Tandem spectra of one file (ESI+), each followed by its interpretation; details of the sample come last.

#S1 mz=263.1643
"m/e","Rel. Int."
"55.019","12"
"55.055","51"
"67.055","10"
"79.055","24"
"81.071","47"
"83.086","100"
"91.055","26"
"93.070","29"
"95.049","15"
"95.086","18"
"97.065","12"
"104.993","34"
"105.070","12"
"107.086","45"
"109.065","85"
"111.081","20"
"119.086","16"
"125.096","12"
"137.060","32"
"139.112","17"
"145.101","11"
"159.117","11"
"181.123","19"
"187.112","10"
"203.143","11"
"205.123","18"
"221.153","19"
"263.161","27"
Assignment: Assigned ions: 109.065 C7H9O+, 83.086 C6H11+, 55.055 C4H7+. Ion formula C16H23O3+; adduct and structure open. (p = 1.00). CE 27.5.

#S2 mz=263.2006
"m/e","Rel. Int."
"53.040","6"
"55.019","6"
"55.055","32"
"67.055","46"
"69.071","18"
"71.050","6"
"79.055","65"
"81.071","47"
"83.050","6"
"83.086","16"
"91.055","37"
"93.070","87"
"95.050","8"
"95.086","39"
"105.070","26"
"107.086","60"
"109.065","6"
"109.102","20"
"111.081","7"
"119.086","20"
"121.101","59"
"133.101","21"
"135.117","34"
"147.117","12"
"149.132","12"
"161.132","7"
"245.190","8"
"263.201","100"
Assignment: Fragment formulas: 107.086 C8H11+, 93.070 C7H9+, 79.055 C6H7+. Ion formula C17H27O2+; adduct and structure open. (p = 1.00). CE 27.5.

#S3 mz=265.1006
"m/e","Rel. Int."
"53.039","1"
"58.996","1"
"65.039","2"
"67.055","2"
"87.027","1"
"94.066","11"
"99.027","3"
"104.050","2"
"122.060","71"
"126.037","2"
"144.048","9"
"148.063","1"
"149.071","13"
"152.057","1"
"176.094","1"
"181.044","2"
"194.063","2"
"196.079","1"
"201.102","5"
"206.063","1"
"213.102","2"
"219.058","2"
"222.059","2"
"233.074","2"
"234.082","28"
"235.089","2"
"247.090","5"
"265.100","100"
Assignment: Peaks explained: 149.071 C8H9N2O+, 144.048 C6H10NOS+, 122.060 C7H8NO+, 94.066 C6H8N+. Ion formula C13H17N2O2S+; adduct and structure open. (p = 0.99). CE 27.5.

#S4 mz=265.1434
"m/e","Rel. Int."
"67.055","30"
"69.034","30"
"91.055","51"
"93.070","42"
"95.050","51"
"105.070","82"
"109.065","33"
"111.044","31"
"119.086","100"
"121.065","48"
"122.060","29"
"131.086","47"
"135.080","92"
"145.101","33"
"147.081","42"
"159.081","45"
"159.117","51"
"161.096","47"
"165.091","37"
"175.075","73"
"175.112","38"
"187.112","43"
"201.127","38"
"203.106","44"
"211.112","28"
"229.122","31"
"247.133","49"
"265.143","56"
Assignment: Ion formula C15H21O4+; adduct and structure open. (p = 1.00). CE 27.5.

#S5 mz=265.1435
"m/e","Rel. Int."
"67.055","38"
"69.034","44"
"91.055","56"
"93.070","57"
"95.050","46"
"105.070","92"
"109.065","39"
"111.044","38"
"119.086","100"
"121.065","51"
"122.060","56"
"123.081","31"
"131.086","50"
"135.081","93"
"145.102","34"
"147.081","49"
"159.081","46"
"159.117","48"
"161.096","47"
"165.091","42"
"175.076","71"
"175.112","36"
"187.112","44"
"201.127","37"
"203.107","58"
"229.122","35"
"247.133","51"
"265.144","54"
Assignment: Main product ions: 135.081 C9H11O+, 119.086 C9H11+, 105.070 C8H9+. Ion formula C15H21O4+; adduct and structure open. (p = 1.00). CE 27.5.

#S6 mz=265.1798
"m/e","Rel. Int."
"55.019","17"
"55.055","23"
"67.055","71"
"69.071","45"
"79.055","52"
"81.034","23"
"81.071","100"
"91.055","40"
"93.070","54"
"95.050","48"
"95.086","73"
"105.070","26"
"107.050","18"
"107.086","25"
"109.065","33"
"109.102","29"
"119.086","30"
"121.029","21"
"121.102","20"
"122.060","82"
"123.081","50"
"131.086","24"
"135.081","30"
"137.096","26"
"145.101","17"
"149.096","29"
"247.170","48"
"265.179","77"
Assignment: Ion formula C16H25O3+; adduct and structure open. (p = 1.00). CE 27.5.

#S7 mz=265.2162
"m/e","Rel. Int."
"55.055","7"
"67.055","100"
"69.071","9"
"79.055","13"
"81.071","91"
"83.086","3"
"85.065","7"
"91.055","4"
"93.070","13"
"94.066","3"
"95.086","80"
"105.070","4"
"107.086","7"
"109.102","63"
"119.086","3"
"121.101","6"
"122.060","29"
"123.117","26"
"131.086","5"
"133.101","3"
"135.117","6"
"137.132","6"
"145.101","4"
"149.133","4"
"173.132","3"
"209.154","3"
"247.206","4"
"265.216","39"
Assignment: Fragments: 123.117 C9H15+, 109.102 C8H13+, 95.086 C7H11+, 81.071 C6H9+, 79.055 C6H7+, 67.055 C5H7+. Ion formula C17H29O2+; adduct and structure open. (p = 1.00). CE 27.5.

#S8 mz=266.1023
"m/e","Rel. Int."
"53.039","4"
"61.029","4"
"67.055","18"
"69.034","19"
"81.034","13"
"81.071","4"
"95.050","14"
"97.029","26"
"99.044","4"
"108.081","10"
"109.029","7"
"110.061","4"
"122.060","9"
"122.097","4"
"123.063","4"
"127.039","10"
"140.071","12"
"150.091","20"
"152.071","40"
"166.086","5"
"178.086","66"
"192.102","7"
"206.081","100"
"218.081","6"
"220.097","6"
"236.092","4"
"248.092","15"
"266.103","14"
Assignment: Assigned ions: 206.081 C11H12NO3+, 178.086 C10H12NO2+, 152.071 C8H10NO2+. Ion formula C13H16NO5+; adduct and structure open. (p = 0.99). CE 27.5.

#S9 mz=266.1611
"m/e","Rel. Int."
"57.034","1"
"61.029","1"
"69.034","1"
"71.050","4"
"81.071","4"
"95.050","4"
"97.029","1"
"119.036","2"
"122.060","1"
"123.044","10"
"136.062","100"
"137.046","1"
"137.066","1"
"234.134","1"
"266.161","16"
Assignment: Fragment formulas: 136.062 C5H6N5+, 123.044 C7H7O2+. Likely formula C12H19N5O2 ([M+H]+, ion C12H20N5O2+). Class: Imidazopyrimidines. (p = 0.97). CE 27.5.

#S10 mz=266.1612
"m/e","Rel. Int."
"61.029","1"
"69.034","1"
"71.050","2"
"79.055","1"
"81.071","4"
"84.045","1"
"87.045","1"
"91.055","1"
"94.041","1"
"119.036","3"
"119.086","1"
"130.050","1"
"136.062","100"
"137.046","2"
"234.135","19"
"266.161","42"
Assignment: Likely formula C12H19N5O2 ([M+H]+, ion C12H20N5O2+). Class: Imidazopyrimidines. (p = 0.99). CE 27.5.

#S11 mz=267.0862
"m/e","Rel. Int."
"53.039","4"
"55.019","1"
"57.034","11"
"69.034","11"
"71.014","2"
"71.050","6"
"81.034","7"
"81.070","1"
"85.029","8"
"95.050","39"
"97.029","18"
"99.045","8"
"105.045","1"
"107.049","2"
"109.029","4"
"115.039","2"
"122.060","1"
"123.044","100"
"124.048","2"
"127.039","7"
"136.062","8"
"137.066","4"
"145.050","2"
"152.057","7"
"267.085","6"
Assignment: Assigned ions: 123.044 C7H7O2+, 95.050 C6H7O+. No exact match. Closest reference: 4,6-O-Benzylidene-D-glucopyranose, OC1OC2COC(c3ccccc3)OC2C(O)C1O ([M+H-H2O]+ 251.0914), shifted by +15.9949 (+O). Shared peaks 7, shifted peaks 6. Ion formula C13H15O6+. Reads as an extra oxygen (hydroxylated or oxidized form). Treat the relationship as a lead only. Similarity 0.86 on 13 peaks. CE 27.5.

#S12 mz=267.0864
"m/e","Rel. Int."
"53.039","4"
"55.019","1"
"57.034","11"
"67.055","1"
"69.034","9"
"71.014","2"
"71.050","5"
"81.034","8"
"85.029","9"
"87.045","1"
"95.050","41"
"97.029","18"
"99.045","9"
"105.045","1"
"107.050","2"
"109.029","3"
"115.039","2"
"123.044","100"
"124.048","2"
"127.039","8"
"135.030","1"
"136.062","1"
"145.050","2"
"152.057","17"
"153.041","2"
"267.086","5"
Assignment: Peaks explained: 123.044 C7H7O2+, 99.045 C5H7O2+, 97.029 C5H5O2+, 95.050 C6H7O+, 69.034 C4H5O+, 57.034 C3H5O+. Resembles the [M+H-H2O]+ spectrum of 4,6-O-Benzylidene-D-glucopyranose (OC1OC2COC(c3ccccc3)OC2C(O)C1O, m/z 251.0914); the precursor differs by +O. (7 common, 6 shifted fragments) That gives C13H15O6+. Reads as an extra oxygen (hydroxylated or oxidized form). The scaffold is a hypothesis. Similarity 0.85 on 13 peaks. CE 27.5.

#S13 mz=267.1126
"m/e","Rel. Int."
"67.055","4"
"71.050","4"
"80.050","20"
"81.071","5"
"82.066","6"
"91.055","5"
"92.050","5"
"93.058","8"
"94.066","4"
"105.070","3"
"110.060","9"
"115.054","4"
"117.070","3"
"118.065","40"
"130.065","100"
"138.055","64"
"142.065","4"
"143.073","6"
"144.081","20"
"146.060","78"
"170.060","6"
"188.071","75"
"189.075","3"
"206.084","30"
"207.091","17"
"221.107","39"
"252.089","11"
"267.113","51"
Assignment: Ion formula C16H15N2O2+; adduct and structure open. (p = 0.98). CE 27.5.

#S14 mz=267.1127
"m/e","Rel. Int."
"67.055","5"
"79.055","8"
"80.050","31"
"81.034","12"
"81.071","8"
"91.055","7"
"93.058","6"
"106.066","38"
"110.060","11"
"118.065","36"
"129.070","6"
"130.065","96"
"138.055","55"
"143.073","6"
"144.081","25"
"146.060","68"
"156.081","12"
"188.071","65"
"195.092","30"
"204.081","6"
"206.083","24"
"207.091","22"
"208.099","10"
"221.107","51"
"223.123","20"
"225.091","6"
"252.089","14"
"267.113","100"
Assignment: Main product ions: 188.071 C11H10NO2+, 146.060 C9H8NO+, 130.065 C9H8N+. Ion formula C16H15N2O2+; adduct and structure open. (p = 0.98). CE 27.5.

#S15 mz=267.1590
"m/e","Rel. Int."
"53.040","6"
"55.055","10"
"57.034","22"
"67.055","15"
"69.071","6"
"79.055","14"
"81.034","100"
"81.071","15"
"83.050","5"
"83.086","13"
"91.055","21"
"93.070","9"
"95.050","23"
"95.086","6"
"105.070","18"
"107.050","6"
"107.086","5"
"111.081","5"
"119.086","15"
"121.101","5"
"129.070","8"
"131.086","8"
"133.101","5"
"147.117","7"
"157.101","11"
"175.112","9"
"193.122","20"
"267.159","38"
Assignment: Fragment formulas: 95.050 C6H7O+, 81.034 C5H5O+. Likely formula C15H22O4 ([M+H]+, ion C15H23O4+). (p = 0.75). CE 27.5.
Candidates for C15H22O4 [M+H]+, with the chance of each: O=C(CCCCCCCc1ccco1)OCC1CO1 (in silico) (14%); none of these (86%)

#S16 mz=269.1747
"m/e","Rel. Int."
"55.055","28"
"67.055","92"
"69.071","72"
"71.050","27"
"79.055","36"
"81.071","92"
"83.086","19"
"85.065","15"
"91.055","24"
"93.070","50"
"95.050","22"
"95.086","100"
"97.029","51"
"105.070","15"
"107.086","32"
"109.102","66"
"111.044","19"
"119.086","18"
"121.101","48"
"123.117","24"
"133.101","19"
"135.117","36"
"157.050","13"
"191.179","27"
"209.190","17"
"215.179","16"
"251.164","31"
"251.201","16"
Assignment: Assigned ions: 95.086 C7H11+, 81.071 C6H9+, 69.071 C5H9+, 67.055 C5H7+. Ion formula C15H25O4+; adduct and structure open. (p = 1.00). CE 27.5.

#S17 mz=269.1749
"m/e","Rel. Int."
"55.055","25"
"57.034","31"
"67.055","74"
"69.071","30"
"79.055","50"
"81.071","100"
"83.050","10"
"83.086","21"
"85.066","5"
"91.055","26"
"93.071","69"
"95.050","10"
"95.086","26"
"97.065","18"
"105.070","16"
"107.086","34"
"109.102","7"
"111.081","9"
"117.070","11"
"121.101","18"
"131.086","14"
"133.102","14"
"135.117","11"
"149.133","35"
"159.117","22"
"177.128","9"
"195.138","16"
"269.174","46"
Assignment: Fragment formulas: 149.133 C11H17+, 107.086 C8H11+, 93.071 C7H9+, 81.071 C6H9+, 79.055 C6H7+, 67.055 C5H7+. Ion formula C15H25O4+; adduct and structure open. (p = 1.00). CE 27.5.

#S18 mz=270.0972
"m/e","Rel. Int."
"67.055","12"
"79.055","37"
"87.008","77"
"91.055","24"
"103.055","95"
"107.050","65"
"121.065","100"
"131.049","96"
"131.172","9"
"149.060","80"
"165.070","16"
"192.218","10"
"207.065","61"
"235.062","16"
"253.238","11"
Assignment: Fragments: 131.049 C9H7O+, 121.065 C8H9O+, 103.055 C8H7+. Likely formula C12H12O6 ([M+NH4]+, ion C12H16NO6+). (p = 0.99). CE 27.5.
Candidates for C12H12O6 [M+NH4]+, with the chance of each: O=C(O)CC(=O)OC(Cc1ccccc1)C(=O)O (in silico) (13%); none of these (87%)

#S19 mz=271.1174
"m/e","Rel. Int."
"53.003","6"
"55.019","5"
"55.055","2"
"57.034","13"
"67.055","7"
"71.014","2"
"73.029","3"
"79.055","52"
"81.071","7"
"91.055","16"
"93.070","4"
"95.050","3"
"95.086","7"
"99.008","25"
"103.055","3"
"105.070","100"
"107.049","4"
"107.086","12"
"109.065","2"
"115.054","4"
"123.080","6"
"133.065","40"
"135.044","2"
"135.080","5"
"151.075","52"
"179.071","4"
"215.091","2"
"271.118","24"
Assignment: Fragments: 151.075 C9H11O2+, 133.065 C9H9O+, 105.070 C8H9+, 99.008 C4H3O3+, 91.055 C7H7+, 79.055 C6H7+. Likely formula C13H18O6 ([M+H]+, ion C13H19O6+). (p = 0.94). CE 27.5.

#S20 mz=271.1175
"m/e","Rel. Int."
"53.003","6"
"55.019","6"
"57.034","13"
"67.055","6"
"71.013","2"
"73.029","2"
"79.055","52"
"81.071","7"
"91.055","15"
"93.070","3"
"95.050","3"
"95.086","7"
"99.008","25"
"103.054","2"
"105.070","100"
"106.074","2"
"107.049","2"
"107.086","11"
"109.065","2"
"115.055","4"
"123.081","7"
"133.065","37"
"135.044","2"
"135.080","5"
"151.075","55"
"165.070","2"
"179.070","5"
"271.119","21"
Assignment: Fragments: 151.075 C9H11O2+, 105.070 C8H9+. Likely formula C13H18O6 ([M+H]+, ion C13H19O6+). (p = 0.94). CE 27.5.

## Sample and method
Study organism: Lygodium japonicum
MS platform: Q Exactive
Data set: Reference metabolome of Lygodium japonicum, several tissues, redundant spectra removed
